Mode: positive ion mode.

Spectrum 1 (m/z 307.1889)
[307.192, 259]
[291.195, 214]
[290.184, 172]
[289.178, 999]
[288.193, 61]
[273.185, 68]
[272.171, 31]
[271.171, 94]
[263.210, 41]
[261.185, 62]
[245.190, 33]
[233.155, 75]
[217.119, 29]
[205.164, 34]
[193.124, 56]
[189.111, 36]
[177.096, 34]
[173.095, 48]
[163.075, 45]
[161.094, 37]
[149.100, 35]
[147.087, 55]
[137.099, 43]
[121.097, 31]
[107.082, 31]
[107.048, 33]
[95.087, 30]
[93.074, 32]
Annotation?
Ion formula probably C18H27O4+. Estimated probability 0.58. Elutes at 4.7 min.

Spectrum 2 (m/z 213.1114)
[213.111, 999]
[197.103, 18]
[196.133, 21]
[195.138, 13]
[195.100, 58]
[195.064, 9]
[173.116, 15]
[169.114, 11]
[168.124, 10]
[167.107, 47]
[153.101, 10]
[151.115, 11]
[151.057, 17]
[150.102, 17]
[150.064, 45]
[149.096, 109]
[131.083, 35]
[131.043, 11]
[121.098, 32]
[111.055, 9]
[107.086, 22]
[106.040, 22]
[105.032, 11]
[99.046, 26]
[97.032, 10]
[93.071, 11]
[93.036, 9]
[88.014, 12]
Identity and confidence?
Ion formula C11H17O4+; adduct and structure open. Estimated probability 0.96. Elutes at 3.2 min.

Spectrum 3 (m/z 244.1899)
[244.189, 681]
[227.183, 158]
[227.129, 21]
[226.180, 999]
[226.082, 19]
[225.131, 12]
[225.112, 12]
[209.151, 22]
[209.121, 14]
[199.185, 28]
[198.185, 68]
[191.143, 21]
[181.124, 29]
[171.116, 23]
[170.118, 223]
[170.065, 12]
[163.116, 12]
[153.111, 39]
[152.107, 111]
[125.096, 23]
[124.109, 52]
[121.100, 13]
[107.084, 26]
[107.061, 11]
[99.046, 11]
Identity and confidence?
Likely formula C13H25NO3 ([M+H]+, ion C13H26NO3+). Class: Fatty Acyls. Estimated probability 0.98. Elutes at 3.7 min.
Ranked candidates for C13H25NO3 [M+H]+: 9-(butylamino)-9-oxononanoic acid, CCCCNC(=O)CCCCCCCC(=O)O (0.31) | CC(C)CNC(=O)CCCCCCCC(=O)O (in silico) (0.12) | none of these (0.57)

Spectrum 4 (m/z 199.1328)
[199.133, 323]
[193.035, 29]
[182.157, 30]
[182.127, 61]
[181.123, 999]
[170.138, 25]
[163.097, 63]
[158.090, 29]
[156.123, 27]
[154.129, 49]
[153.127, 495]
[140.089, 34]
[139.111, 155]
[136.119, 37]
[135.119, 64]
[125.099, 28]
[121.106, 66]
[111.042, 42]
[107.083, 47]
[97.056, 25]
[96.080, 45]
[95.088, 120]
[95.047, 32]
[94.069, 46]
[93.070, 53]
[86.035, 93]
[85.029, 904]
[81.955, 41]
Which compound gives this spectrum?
Likely formula C11H18O3 ([M+H]+, ion C11H19O3+). Estimated probability 0.90. Elutes at 3.7 min.
Ranked candidates for C11H18O3 [M+H]+: 4-(4-methylcyclohexyl)-4-oxobutanoic acid, CC1CCC(C(=O)CCC(=O)O)CC1 (0.13) | 2-hexyl-6-methyl-1,3-dioxin-4-one, CCCCCCC1OC(=O)C=C(C)O1 (0.07) | CCCCCC(=O)CC1CCC(=O)O1 (in silico) (0.03) | none of these (0.77)

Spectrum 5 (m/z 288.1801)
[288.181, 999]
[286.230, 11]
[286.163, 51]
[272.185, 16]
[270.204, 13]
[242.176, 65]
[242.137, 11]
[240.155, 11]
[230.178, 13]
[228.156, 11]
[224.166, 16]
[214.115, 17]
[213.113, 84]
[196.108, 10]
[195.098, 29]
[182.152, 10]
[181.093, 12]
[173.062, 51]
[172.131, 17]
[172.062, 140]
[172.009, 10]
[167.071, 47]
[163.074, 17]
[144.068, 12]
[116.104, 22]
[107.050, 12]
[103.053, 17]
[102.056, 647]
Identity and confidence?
Likely formula C14H25NO5 ([M+H]+, ion C14H26NO5+). Class: Carboxylic acids and derivatives. Estimated probability 0.81. Elutes at 2.4 min.

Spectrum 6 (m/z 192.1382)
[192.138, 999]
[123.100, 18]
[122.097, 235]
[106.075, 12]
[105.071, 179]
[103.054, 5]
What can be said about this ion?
Likely formula C12H17NO ([M+H]+, ion C12H18NO+). Estimated probability 0.99. Elutes at 3.8 min.
Ranked candidates for C12H17NO [M+H]+: N-Phenethylisobutyramide, CC(C)C(=O)NCCc1ccccc1 (0.24) | C4 0 N-Acyl 2-phenylethylamine, CCCC(=O)NCCc1ccccc1 (0.13) | none of these (0.63)

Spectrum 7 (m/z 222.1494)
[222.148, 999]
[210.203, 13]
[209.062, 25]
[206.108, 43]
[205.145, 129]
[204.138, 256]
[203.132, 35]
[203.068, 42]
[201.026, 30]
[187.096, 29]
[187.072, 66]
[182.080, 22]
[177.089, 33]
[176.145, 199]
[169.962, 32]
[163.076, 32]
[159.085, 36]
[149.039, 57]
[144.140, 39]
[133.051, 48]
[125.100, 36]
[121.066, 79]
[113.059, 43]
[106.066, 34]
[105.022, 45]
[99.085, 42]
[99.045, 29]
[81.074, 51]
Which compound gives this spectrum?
Ion formula probably C13H20NO2+. Estimated probability 0.85. Elutes at 2.5 min.

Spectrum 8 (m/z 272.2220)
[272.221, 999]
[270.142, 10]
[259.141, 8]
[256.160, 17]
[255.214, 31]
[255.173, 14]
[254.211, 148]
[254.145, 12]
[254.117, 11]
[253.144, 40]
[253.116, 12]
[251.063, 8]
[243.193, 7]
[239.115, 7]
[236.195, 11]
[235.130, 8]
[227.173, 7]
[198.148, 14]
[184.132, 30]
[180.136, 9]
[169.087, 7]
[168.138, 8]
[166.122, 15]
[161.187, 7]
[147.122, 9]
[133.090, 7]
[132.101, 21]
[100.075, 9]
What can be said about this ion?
Ion formula C15H30NO3+; adduct and structure open. Estimated probability 0.91. Elutes at 3.2 min.

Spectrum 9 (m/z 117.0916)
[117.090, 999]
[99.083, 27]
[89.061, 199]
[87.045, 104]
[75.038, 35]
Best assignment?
Likely formula C6H12O2 ([M+H]+, ion C6H13O2+). Estimated probability 0.97. Elutes at 3.5 min.
Ranked candidates for C6H12O2 [M+H]+: hexanoate, CCCCCC(=O)O (0.15) | 2,2-dimethylbutyric acid, CCC(C)(C)C(=O)O (0.15) | CCC(C)CC(=O)O (0.13) | 2-Methylvaleric Acid, CCCC(C)C(=O)O (0.09) | 2-ethylbutyric acid, CCC(CC)C(=O)O (0.06) | none of these (0.42)

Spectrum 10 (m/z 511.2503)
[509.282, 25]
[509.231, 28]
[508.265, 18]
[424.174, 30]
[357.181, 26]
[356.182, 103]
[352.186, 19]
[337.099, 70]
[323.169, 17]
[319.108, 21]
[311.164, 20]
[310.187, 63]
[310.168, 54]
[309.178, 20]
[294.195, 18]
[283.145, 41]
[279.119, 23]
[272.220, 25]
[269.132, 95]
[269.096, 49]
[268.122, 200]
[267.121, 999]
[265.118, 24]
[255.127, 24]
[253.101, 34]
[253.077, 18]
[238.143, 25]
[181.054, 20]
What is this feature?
Ion formula C24H40NaO10+; adduct and structure open. Another ion of the same compound would help confirm this. Estimated probability 0.92. Elutes at 3.2 min.

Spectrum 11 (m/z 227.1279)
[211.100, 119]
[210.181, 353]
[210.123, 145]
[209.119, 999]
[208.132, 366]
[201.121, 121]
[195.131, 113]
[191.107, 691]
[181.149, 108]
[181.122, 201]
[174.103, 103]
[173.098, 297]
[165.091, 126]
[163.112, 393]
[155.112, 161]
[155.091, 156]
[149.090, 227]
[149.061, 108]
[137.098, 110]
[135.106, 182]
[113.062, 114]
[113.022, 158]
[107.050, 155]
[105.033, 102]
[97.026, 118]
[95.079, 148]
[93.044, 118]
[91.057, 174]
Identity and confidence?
Ion formula C12H19O4+; adduct and structure open. Estimated probability 0.97. Elutes at 4.6 min.

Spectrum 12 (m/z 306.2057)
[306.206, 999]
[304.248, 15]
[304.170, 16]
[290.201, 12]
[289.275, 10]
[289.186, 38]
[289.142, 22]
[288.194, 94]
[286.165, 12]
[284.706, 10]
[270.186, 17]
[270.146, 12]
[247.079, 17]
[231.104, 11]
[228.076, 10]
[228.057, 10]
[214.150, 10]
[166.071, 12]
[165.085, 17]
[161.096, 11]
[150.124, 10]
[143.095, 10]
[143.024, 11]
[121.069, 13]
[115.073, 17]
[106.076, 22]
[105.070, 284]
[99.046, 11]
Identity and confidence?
Likely formula C18H27NO3 ([M+H]+, ion C18H28NO3+). Estimated probability 0.90. Elutes at 3.4 min.
Ranked candidates for C18H27NO3 [M+H]+: 10-oxo-10-(2-phenylethylamino)decanoic acid, O=C(O)CCCCCCCCC(=O)NCCc1ccccc1 (in silico) (0.10) | none of these (0.90)

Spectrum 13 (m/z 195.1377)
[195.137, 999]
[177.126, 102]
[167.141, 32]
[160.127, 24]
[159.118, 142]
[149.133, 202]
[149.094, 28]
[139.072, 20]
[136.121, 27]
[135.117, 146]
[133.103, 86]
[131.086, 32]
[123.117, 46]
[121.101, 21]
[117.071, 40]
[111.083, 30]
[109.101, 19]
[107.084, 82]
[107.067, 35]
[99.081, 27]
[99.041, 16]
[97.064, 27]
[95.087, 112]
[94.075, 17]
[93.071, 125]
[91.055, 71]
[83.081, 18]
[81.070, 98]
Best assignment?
Ion formula C12H19O2+; adduct and structure open. Estimated probability 1.00. Elutes at 4.1 min.

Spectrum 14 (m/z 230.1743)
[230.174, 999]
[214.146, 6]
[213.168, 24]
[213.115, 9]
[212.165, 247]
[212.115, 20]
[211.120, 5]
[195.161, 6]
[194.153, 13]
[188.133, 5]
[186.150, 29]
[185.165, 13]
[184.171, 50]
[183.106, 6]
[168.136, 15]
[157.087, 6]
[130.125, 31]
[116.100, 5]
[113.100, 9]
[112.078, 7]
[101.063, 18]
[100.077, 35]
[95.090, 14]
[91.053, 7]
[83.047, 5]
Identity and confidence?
Ion formula C12H24NO3+; adduct and structure open. Estimated probability 1.00. Elutes at 2.5 min.

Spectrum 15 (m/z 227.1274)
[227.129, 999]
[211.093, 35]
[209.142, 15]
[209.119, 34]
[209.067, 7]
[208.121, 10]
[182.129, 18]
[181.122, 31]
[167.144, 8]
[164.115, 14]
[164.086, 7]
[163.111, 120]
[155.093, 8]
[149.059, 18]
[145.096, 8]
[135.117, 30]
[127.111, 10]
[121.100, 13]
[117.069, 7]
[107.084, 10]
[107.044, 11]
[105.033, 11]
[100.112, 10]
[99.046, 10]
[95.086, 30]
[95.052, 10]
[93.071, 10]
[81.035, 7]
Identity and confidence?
Likely formula C12H18O4 ([M+H]+, ion C12H19O4+). Estimated probability 0.74. Elutes at 3.7 min.

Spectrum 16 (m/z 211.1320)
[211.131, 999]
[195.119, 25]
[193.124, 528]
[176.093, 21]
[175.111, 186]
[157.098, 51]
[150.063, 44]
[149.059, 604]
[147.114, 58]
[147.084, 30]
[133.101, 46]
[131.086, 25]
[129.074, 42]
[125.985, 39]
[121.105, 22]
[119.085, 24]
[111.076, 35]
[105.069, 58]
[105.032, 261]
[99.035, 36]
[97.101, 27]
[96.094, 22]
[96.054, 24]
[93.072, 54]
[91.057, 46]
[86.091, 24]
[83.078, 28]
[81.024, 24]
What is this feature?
Ion formula C12H19O3+; adduct and structure open. Estimated probability 1.00. Elutes at 4.3 min.

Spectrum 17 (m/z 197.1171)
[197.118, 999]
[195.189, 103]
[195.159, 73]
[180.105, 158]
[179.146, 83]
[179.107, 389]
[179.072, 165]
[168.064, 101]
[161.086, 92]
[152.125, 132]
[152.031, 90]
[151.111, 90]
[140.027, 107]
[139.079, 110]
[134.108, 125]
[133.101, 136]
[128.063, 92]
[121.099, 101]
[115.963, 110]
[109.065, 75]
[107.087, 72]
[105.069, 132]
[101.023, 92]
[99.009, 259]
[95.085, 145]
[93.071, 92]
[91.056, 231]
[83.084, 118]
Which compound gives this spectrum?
Ion formula C11H17O3+; adduct and structure open. Estimated probability 0.99. Elutes at 3.5 min.
Ranked candidates for C11H16O3 [M+H]+: Loliolide, CC1(C)CC(O)CC2(C)OC(=O)C=C12 (0.24) | 4-hydroxy-4,8,8-trimethyl-9-oxabicyclo[4.2.1]non-1-en-3-one, CC1(C)CC2CC(C)(O)C(=O)C=C1O2 (0.09) | none of these (0.67)

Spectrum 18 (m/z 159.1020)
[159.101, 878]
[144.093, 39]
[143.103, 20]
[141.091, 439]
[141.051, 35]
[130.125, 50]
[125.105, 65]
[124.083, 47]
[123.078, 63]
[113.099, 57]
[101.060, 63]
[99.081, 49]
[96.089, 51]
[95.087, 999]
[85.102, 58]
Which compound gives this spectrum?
Likely formula C8H14O3 ([M+H]+, ion C8H15O3+). Estimated probability 0.94. Elutes at 2.8 min.

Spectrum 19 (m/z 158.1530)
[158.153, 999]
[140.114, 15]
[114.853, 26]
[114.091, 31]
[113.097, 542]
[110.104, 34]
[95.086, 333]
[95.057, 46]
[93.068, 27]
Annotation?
Ion formula C9H20NO+; adduct and structure open. Estimated probability 0.93. Elutes at 3.8 min.

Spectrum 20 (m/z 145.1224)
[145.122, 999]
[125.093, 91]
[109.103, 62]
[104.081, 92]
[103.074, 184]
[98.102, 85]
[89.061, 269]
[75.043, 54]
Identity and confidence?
Likely formula C8H16O2 ([M+H]+, ion C8H17O2+). Estimated probability 0.92. Elutes at 4.6 min.
Ranked candidates for C8H16O2 [M+H]+: octanoate, CCCCCCCC(=O)O (0.23) | 6-Methylheptanoic acid, CC(C)CCCCC(=O)O (0.05) | Methyl heptanoate, CCCCCCC(=O)OC (0.04) | none of these (0.68)

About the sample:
Species: Homo sapiens
Mass spectrometer: maXis
Treatment: decomposition of donor body outdoors
Material: skin swab
Method: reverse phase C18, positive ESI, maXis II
Clinical group: deceased
Extract: 80% methanol
Data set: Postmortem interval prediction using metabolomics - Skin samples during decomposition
